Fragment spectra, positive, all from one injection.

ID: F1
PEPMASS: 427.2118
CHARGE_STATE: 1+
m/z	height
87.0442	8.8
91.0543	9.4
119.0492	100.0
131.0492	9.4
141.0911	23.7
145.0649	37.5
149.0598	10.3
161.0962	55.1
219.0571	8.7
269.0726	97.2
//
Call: Ion formula C25H31O6+; adduct and structure open. Estimated probability 0.94. RT = 263 s.
Annotated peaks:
- 161.0962: C11H13O+
- 149.0598: C9H9O2+
- 145.0649: C10H9O+
- 141.0911: C8H13O2+
- 131.0492: C9H7O+
- 119.0492: C8H7O+
- 91.0543: C7H7+
- 87.0442: C4H7O2+

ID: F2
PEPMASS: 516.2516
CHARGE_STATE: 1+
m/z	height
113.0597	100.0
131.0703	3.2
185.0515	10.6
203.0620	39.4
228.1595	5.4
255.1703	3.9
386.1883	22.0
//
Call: Unassigned. RT = 264 s

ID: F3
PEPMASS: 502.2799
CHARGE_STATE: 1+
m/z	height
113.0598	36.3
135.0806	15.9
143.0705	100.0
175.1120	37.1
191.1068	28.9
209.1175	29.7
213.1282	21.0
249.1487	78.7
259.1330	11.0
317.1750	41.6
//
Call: Likely formula C28H36O7 ([M+NH4]+, ion C28H40NO7+). Estimated probability 0.99. RT = 277 s.
Annotated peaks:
- 317.1750: C19H25O4+
- 259.1330: C16H19O3+
- 249.1487: C15H21O3+
- 213.1282: C15H17O+
- 209.1175: C12H17O3+
- 191.1068: C12H15O2+
- 175.1120: C12H15O+
- 143.0705: C7H11O3+
- 135.0806: C9H11O+
- 113.0598: C6H9O2+

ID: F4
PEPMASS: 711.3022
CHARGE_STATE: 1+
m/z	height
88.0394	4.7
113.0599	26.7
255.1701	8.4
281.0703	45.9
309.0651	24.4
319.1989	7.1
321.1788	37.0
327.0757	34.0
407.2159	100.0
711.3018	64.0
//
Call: Unassigned. RT = 279 s

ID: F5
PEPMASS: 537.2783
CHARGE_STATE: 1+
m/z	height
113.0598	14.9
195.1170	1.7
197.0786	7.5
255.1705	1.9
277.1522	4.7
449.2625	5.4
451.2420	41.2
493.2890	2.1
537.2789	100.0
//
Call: Likely formula C25H42N2O9 ([M+Na]+, ion C25H42N2NaO9+). Class: Carboxylic acids and derivatives. Estimated probability 0.94. RT = 285 s.
Annotated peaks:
- 537.2789: C25H42N2NaO9+ precursor
- 493.2890: C24H42N2NaO7+ (CO2 lost)
- 449.2625: C22H38N2NaO6+ (C3H4O3 lost)
- 277.1522: C13H22N2NaO3+
- 255.1705: C13H23N2O3+
- 197.0786: C8H14NaO4+
- 195.1170: C15H15+
- 113.0598: C6H9O2+

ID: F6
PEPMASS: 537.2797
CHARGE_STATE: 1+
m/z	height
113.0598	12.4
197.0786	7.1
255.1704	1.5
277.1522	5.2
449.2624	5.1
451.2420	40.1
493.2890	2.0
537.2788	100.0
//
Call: Likely formula C25H42N2O9 ([M+Na]+, ion C25H42N2NaO9+). Class: Carboxylic acids and derivatives. Estimated probability 0.94. RT = 287 s.
Annotated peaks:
- 537.2788: C25H42N2NaO9+ precursor
- 493.2890: C24H42N2NaO7+ (CO2 lost)
- 449.2624: C22H38N2NaO6+ (C3H4O3 lost)
- 277.1522: C13H22N2NaO3+
- 197.0786: C8H14NaO4+
- 113.0598: C6H9O2+

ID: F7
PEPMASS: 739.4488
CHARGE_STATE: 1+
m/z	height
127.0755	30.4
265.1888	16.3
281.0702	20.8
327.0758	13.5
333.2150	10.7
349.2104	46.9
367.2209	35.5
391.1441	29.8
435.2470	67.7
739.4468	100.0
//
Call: No annotation. RT = 297 s

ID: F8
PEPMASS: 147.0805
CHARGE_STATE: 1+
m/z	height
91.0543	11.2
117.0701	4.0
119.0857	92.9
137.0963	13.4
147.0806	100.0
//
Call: Ion formula C10H11O+; adduct and structure open. Class: Benzene and substituted derivatives. Estimated probability 1.00. RT = 298 s.
Annotated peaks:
- 147.0806: C10H11O+ precursor
- 119.0857: C9H11+ (CO lost)
- 117.0701: C9H9+ (CH2O lost)
- 91.0543: C7H7+ (C3H4O lost)

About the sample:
Sample origin: Homo sapiens
Mass spectrometer: Q Exactive
Preparation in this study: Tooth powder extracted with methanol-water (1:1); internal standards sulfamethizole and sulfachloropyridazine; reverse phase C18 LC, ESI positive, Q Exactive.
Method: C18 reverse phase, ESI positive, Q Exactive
Material: tooth powder
Clinical group: no disease reported
Extract: methanol-water (1:1)
Project: phase2 1000 teeth
